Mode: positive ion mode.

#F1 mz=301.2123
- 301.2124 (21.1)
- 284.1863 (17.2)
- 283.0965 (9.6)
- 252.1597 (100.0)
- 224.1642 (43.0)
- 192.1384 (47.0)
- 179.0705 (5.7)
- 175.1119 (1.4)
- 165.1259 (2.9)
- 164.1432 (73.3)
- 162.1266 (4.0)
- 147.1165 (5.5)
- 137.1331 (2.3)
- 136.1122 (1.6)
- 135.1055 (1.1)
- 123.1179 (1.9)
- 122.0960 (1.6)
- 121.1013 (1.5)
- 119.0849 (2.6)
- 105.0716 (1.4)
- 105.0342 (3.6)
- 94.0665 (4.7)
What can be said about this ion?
Ion C15H29N2O4+, likely [M+NH4]+ of C15H25NO4; structure open. RT = 33 s.
Peak assignments: 301.2124 precursor; 284.1863 C15H26NO4+ (loss of NH3); 252.1597 C14H22NO3+ (loss of CH7NO); 224.1642 C13H22NO2+ (loss of C2H7NO2); 192.1384 C12H18NO+; 164.1432 C11H18N+; 147.1165 C11H15+
Possible structures for C15H25NO4 [M+NH4]+ (probability): methyl 2-(3-acetyloxyimino-2-pentylcyclopentyl)acetate, CCCCCC1C(=NOC(C)=O)CCC1CC(=O)OC 13%; other 87%

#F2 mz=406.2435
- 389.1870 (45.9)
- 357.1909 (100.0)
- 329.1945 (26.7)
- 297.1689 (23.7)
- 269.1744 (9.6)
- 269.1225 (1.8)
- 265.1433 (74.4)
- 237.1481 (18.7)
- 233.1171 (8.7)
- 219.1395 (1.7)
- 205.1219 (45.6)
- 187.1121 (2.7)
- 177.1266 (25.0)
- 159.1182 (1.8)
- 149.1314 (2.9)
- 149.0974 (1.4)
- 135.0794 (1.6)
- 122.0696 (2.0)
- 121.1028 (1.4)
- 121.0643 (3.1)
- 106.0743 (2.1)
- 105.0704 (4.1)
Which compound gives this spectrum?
Ion C19H36NO8+, likely [M+NH4]+ of C19H32O8; structure open. Class: Carboxylic acids and derivatives. RT = 34 s.
Peak assignments: 357.1909 C18H29O7+ (loss of CH7NO); 329.1945 C17H29O6+ (loss of C2H7NO2); 297.1689 C16H25O5+; 269.1744 C15H25O4+; 205.1219 C13H17O2+; 177.1266 C12H17O+; 105.0704 C8H9+

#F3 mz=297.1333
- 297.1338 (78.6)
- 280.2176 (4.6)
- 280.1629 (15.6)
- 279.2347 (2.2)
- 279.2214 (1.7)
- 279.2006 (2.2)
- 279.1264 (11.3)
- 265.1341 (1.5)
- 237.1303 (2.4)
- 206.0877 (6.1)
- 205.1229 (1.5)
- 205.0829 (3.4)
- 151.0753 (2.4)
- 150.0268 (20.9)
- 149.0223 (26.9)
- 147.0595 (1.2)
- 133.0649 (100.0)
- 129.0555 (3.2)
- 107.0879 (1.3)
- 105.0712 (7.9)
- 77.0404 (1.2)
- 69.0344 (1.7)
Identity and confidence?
Ion C15H21O6+, likely [M+H]+ of C15H20O6; structure open. Class: Benzene and substituted derivatives. RT = 36 s.
Peak assignments: 297.1338 precursor; 149.0223 C8H5O3+; 133.0649 C9H9O+

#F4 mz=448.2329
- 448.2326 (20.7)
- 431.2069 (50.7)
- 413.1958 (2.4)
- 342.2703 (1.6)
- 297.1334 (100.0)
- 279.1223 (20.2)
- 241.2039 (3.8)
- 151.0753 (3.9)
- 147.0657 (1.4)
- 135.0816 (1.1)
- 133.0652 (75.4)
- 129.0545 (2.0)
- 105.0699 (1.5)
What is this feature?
Ion C24H34NO7+, likely [M+NH4]+ of C24H30O7; structure open. RT = 36 s.
Peak assignments: 448.2326 precursor; 431.2069 C24H31O7+ (loss of NH3); 297.1334 C15H21O6+; 279.1223 C15H19O5+; 133.0652 C9H9O+

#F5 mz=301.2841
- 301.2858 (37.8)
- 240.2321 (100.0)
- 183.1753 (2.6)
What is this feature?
Composition C17H37N2O2+; not identified further. RT = 46 s.
Peak assignments: 301.2858 precursor; 240.2321 C15H30NO+ (loss of C2H7NO)
Possible structures for C17H36N2O2 [M+H]+ (probability): lauramidopropyl dimethylamine oxide, CCCCCCCCCCCC(=O)NCCC[N+](C)(C)[O-] 22%; N-[3-(2-hydroxyethylamino)propyl]dodecanamide, CCCCCCCCCCCC(=O)NCCCNCCO 4%; other 74%

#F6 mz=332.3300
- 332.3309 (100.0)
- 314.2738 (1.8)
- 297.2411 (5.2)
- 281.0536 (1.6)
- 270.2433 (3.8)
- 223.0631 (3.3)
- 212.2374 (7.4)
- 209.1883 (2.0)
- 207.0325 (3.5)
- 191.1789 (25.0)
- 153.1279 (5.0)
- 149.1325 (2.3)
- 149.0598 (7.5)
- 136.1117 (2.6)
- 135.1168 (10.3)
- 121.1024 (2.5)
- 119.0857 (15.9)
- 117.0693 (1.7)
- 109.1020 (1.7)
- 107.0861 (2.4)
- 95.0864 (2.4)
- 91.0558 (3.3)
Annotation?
Composition C23H42N+; not identified further. RT = 54 s.
Peak assignments: 332.3309 precursor; 212.2374 C14H30N+; 191.1789 C14H23+; 149.1325 C11H17+; 136.1117 C9H14N+; 135.1168 C10H15+; 119.0857 C9H11+; 117.0693 C9H9+; 109.1020 C8H13+; 107.0861 C8H11+; 95.0864 C7H11+

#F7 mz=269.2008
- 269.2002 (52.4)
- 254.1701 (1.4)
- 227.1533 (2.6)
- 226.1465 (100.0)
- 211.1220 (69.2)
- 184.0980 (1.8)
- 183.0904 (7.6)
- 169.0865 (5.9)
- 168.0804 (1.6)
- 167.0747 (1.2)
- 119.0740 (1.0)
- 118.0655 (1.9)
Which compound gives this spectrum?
Ion C18H25N2+, likely [M+H]+ of C18H24N2; structure open. RT = 64 s.
Peak assignments: 269.2002 precursor; 226.1465 C15H18N2+•; 211.1220 C14H15N2+ (loss of C4H10)
Possible structures for C18H24N2 [M+H]+ (probability): 4-N-phenyl-1-N,4-N-di(propan-2-yl)benzene-1,4-diamine, CC(C)Nc1ccc(N(c2ccccc2)C(C)C)cc1 22%; N-propan-2-yl-4-[4-(propan-2-ylamino)phenyl]aniline, CC(C)Nc1ccc(-c2ccc(NC(C)C)cc2)cc1 3%; other 75%

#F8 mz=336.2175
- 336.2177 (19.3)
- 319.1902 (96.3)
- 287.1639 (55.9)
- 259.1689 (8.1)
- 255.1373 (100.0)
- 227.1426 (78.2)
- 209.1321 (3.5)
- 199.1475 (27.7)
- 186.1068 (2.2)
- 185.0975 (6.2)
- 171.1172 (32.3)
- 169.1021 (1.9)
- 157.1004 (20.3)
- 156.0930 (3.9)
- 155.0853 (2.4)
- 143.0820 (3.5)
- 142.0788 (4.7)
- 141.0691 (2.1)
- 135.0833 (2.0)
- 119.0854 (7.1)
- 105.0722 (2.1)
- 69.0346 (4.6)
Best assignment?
Best ion formula, uncertain: C19H30NO4+. RT = 69 s.
Peak assignments: 336.2177 precursor; 319.1902 C19H27O4+ (loss of NH3); 287.1639 C18H23O3+ (loss of CH7NO); 259.1689 C17H23O2+ (loss of C2H7NO2); 255.1373 C17H19O2+ (loss of C2H11NO2); 227.1426 C16H19O+; 199.1475 C15H19+; 171.1172 C13H15+; 157.1004 C12H13+; 119.0854 C9H11+; 69.0346 C4H5O+

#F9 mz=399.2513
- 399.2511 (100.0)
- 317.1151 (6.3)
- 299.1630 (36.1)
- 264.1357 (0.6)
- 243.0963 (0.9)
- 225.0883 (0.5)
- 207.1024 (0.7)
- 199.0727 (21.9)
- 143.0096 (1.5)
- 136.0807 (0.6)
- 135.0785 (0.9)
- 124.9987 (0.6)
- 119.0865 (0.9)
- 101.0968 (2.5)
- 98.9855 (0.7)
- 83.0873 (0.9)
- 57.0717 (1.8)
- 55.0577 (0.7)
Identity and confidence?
[M+H]+ of Tri(butoxyethyl)phosphate (C18H39O7P); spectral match. CCCCOCCOP(=O)(OCCOCCCC)OCCOCCCC The isomer CCCCOC(C)OP(=O)(OC(C)OCCCC)OC(C)OCCCC fits about as well. Compound class: Organic acids and derivatives > Organic phosphoric acids and derivatives. RT = 70 s.
Peak assignments: 399.2511 precursor; 299.1630 C12H28O6P+; 225.0883 C8H18O5P+; 199.0727 C6H16O5P+; 143.0096 C2H8O5P+; 124.9987 C2H6O4P+; 101.0968 C6H13O+

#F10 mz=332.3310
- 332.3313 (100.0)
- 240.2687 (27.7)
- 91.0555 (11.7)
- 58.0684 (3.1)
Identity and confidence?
[M]+ of C23H42N: Benzyl-dimethyl-tetradecylammonium, CCCCCCCCCCCCCC[N+](C)(C)Cc1ccccc1, or an isomer much like it. Class: Benzene and substituted derivatives. RT = 77 s.
Peak assignments: 332.3313 precursor; 240.2687 C16H34N+ (loss of C7H8)
Possible structures for C23H42N [M]+ (probability): Benzyl-dimethyl-tetradecylammonium, CCCCCCCCCCCCCC[N+](C)(C)Cc1ccccc1 97%; other 3%

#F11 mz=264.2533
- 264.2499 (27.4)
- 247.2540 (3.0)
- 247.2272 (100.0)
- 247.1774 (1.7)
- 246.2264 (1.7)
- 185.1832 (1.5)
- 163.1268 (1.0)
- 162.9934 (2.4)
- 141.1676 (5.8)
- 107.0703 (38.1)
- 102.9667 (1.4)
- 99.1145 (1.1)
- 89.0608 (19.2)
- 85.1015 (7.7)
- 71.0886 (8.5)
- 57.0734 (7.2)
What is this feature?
Ion C14H34NO3+, likely [M+NH4]+ of C14H30O3; structure open. RT = 79 s.
Peak assignments: 247.2272 C14H31O3+ (loss of NH3); 107.0703 C4H11O3+; 85.1015 C6H13+
Possible structures for C14H30O3 [M+NH4]+ (probability): 2-(2-decoxyethoxy)ethanol, CCCCCCCCCCOCCOCCO 42%; 2-[2-(8-methylnonoxy)ethoxy]ethanol, CC(C)CCCCCCCOCCOCCO 5%; 2-[2-(3-methylnonoxy)ethoxy]ethanol, CCCCCCC(C)CCOCCOCCO 4%; 2-[2-(7-methylnonoxy)ethoxy]ethanol, CCC(C)CCCCCCOCCOCCO 3%; other 46%

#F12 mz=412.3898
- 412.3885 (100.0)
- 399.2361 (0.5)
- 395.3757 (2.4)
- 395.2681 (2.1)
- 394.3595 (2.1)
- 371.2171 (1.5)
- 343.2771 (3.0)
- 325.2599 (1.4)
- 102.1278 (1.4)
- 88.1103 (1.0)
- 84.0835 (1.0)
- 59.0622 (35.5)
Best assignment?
Not annotated. RT = 116 s

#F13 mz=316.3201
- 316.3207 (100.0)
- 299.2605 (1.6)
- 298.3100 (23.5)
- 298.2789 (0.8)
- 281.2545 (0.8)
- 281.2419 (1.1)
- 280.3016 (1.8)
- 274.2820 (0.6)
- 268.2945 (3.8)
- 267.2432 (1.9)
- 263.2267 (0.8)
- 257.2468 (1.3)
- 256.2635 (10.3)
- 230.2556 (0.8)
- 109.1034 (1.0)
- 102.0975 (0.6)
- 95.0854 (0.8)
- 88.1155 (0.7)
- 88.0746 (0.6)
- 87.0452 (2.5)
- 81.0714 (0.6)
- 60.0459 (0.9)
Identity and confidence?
Ion C19H42NO2+, likely [M+H]+ of C19H41NO2; structure open. RT = 118 s.
Peak assignments: 316.3207 precursor; 298.3100 C19H40NO+ (loss of H2O); 280.3016 C19H38N+ (loss of 2 H2O); 257.2468 C16H33O2+ (loss of C3H9N); 256.2635 C16H34NO+ (loss of C3H8O); 87.0452 C4H7O2+

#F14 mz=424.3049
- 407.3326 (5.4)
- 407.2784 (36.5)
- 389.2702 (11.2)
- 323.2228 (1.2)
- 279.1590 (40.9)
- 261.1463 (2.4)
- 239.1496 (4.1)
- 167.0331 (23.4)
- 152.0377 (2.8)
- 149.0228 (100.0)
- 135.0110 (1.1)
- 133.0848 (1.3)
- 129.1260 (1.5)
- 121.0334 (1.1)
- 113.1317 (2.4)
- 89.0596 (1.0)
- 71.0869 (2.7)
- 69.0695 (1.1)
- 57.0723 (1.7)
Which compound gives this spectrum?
Ion C24H42NO5+, likely [M+NH4]+ of C24H38O5; structure open. Class: Benzene and substituted derivatives. RT = 121 s.
Peak assignments: 407.2784 C24H39O5+ (loss of NH3); 389.2702 C24H37O4+ (loss of H2O + NH3); 279.1590 C16H23O4+; 167.0331 C8H7O4+; 149.0228 C8H5O3+

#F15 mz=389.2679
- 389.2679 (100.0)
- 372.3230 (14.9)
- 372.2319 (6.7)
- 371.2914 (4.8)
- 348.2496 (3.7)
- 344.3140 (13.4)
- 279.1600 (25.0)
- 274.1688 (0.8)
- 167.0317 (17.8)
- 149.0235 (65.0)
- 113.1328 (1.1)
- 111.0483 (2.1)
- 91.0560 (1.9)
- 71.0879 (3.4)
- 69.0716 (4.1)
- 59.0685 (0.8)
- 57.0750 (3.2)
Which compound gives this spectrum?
Ion C24H37O4+, likely [M+H]+ of C24H36O4; structure open. Class: Benzene and substituted derivatives. RT = 130 s.
Peak assignments: 389.2679 precursor; 279.1600 C16H23O4+; 149.0235 C8H5O3+
Possible structures for C24H36O4 [M+H]+ (probability): 4-O-(2-cyclohexylethyl) 1-O-octyl benzene-1,4-dicarboxylate, CCCCCCCCOC(=O)c1ccc(C(=O)OCCC2CCCCC2)cc1 10%; 2-hexadec-15-enoxycarbonylbenzoic acid, C=CCCCCCCCCCCCCCCOC(=O)c1ccccc1C(=O)O 9%; 2-O-(2-ethylcyclohexyl) 1-O-octyl benzene-1,2-dicarboxylate, CCCCCCCCOC(=O)c1ccccc1C(=O)OC1CCCCC1CC 8%; 2-O-(2-cyclohexylethyl) 1-O-octyl benzene-1,2-dicarboxylate, CCCCCCCCOC(=O)c1ccccc1C(=O)OCCC1CCCCC1 3%; other 70%

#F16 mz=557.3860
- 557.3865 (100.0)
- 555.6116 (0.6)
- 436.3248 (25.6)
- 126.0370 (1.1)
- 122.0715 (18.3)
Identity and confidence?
Ion C32H53N4O2S+, likely [M]+ of C32H53N4O2S; structure open. Class: Diazines. RT = 158 s.
Peak assignments: 557.3865 precursor; 436.3248 C26H46NO2S+; 126.0370 C6H8NS+; 122.0715 C6H8N3+
Possible structures for C32H53N4O2S [M]+ (probability): CCCCCCCCC=CCCCCCCCCCC(=O)OCCc1sc[n+](Cc2cnc(C)nc2N)c1C (in silico) 12%; CCCCCCCCC=CCCCCCCCCCC(=O)Nc1nc(C)ncc1C[n+]1csc(CCO)c1C (in silico) 8%; other 80%

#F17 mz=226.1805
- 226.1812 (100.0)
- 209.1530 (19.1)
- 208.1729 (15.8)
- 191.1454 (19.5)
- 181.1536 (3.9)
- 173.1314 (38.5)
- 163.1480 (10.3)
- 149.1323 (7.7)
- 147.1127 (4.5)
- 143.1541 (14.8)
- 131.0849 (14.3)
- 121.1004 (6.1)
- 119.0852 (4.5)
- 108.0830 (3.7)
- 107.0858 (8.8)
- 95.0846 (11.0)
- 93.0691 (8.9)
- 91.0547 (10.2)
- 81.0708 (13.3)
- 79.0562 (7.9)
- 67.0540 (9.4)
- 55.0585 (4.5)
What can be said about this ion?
Composition C13H24NO2+; not identified further. RT = 182 s.
Peak assignments: 226.1812 precursor; 209.1530 C13H21O2+ (loss of NH3); 173.1314 C13H17+ (loss of 2 H2O + NH3); 163.1480 C12H19+ (loss of CH5NO2); 149.1323 C11H17+ (loss of C2H7NO2); 131.0849 C10H11+ (loss of C3H13NO2); 121.1004 C9H13+; 119.0852 C9H11+; 107.0858 C8H11+; 95.0846 C7H11+; 93.0691 C7H9+; 91.0547 C7H7+; 81.0708 C6H9+; 67.0540 C5H7+

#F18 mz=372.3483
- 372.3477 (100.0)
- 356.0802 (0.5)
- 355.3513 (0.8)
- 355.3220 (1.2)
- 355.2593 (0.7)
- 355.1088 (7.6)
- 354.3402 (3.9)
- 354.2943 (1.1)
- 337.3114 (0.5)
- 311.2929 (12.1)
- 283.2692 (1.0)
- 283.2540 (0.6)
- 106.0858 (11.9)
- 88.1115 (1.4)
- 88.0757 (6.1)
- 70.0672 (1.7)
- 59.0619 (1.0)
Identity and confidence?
Ion C22H46NO3+, likely [M+H]+ of C22H45NO3; structure open. Class: Fatty Acyls. RT = 185 s.
Peak assignments: 372.3477 precursor; 355.3220 C22H43O3+ (loss of NH3); 337.3114 C22H41O2+ (loss of H2O + NH3); 311.2929 C20H39O2+ (loss of C2H7NO); 106.0858 C4H12NO2+; 88.1115 C5H14N+; 88.0757 C4H10NO+
Possible structures for C22H45NO3 [M+H]+ (probability): N,N-bis(2-hydroxyethyl)octadecanamide, CCCCCCCCCCCCCCCCCC(=O)N(CCO)CCO 36%; 2-(2-hydroxyethylamino)ethyl octadecanoate, CCCCCCCCCCCCCCCCCC(=O)OCCNCCO 11%; other 53%

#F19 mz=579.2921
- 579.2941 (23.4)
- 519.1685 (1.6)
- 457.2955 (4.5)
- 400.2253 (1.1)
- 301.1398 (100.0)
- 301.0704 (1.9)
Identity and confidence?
Composition C32H44NaO8+; not identified further. RT = 194 s.
Peak assignments: 579.2941 precursor; 301.1398 C16H22NaO4+

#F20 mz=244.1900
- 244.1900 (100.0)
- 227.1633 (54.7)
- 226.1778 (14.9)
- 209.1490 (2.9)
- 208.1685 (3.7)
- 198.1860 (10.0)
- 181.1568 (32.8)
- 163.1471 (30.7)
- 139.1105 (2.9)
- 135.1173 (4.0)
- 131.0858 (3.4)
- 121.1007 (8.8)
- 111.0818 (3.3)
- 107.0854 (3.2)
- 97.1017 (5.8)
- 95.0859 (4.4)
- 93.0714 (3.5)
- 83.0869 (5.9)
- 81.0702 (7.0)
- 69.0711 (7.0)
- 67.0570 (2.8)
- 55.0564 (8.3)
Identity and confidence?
Composition C13H26NO3+; not identified further. Class: Fatty Acyls. RT = 197 s.
Peak assignments: 244.1900 precursor; 227.1633 C13H23O3+ (loss of NH3); 208.1685 C13H22NO+ (loss of 2 H2O); 198.1860 C12H24NO+ (loss of CH2O2); 163.1471 C12H19+ (loss of CH7NO3); 135.1173 C10H15+; 131.0858 C10H11+; 121.1007 C9H13+; 107.0854 C8H11+; 97.1017 C7H13+; 95.0859 C7H11+; 81.0702 C6H9+
Possible structures for C13H25NO3 [M+H]+ (probability): 13-amino-13-oxotridecanoic acid, NC(=O)CCCCCCCCCCCC(=O)O (in silico) 11%; other 89%

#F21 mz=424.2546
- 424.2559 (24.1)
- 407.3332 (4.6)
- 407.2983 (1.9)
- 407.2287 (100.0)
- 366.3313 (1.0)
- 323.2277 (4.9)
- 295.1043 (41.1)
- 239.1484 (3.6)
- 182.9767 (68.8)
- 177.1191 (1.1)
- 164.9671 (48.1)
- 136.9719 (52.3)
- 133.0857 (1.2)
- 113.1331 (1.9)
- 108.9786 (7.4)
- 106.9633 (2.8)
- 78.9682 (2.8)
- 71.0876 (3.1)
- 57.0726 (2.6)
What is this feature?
Ion C20H42NO4S2+, likely [M+NH4]+ of C20H38O4S2; structure open. RT = 239 s.
Peak assignments: 424.2559 precursor; 407.2287 C20H39O4S2+ (loss of NH3); 295.1043 C12H23O4S2+; 164.9671 C4H5O3S2+; 136.9719 C3H5O2S2+; 108.9786 C2H5OS2+
Possible structures for C20H38O4S2 [M+NH4]+ (probability): CCCCC(CC)COC(=O)CSSCC(=O)OCC(CC)CCCC 29%; CC(C)CCCCCOC(=O)CSSCC(=O)OCCCCCC(C)C 14%; octyl 2-[(2-octoxy-2-oxoethyl)disulfanyl]acetate, CCCCCCCCOC(=O)CSSCC(=O)OCCCCCCCC 7%; CCCCC(C)CCOC(=O)CSSCC(=O)OCCC(C)CCCC 4%; CC(C)CCC(C)COC(=O)CSSCC(=O)OCC(C)CCC(C)C 3%; other 43%

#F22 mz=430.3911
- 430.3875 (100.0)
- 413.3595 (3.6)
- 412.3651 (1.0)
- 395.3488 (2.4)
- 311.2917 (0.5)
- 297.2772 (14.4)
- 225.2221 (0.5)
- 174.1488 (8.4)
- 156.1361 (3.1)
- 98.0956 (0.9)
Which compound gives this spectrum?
Composition C25H52NO4+; not identified further. Class: Fatty Acyls. RT = 254 s.
Peak assignments: 430.3875 precursor; 297.2772 C19H37O2+; 174.1488 C9H20NO2+; 98.0956 C6H12N+

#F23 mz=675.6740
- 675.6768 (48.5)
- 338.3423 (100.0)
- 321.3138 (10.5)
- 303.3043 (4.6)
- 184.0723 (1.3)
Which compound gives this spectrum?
Composition C44H87N2O2+; not identified further. Class: Fatty Acyls. RT = 269 s.
Peak assignments: 675.6768 precursor; 338.3423 C22H44NO+; 321.3138 C22H41O+; 303.3043 C22H39+

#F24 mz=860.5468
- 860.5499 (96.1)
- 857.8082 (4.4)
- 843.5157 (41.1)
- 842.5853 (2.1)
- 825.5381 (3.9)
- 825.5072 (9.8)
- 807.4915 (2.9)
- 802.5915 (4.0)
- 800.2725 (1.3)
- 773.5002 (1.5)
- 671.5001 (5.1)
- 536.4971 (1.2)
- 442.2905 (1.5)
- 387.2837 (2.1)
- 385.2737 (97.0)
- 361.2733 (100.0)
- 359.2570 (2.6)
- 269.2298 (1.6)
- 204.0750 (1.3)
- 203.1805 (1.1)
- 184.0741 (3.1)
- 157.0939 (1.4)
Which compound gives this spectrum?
Best ion formula, uncertain: C48H79NO10P+. RT = 286 s.
Peak assignments: 860.5499 precursor; 843.5157 C48H76O10P+ (loss of NH3); 825.5072 C48H74O9P+ (loss of H2O + NH3); 361.2733 C23H37O3+

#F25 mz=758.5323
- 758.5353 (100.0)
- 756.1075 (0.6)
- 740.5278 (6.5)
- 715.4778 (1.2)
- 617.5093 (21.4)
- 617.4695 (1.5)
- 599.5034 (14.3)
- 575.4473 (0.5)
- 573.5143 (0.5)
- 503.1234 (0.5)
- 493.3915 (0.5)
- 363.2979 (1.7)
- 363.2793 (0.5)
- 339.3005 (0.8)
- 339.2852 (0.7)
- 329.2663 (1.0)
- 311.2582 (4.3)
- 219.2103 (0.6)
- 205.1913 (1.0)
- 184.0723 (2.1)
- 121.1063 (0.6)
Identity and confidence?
Composition C41H77NO9P+; not identified further. Class: Glycerophospholipids. RT = 296 s.
Peak assignments: 758.5353 precursor; 740.5278 C41H75NO8P+ (loss of H2O); 617.5093 C39H70O3P+; 617.4695 C38H66O4P+; 599.5034 C39H67O4+; 311.2582 C19H35O3+; 184.0723 C5H15NO4P+

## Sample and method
Species: Homo sapiens
Study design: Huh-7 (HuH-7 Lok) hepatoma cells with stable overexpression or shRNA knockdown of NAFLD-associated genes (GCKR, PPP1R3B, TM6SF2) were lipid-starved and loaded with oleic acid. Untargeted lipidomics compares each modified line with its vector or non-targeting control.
Run details: method: positive mode QTOF lipidomics; treatment: oleic acid 200 uM; material: cultured hepatoma cells; time: 24 h; medium: delipidated serum DMEM; genotype: non-targeting shRNA control; strain: HuH-7 Lok
Title: Metabolomics Workbench ST000678 - GNPS - Functional genomics study on Non Alcoholic fatty liver disease (NAFLD)
Keywords: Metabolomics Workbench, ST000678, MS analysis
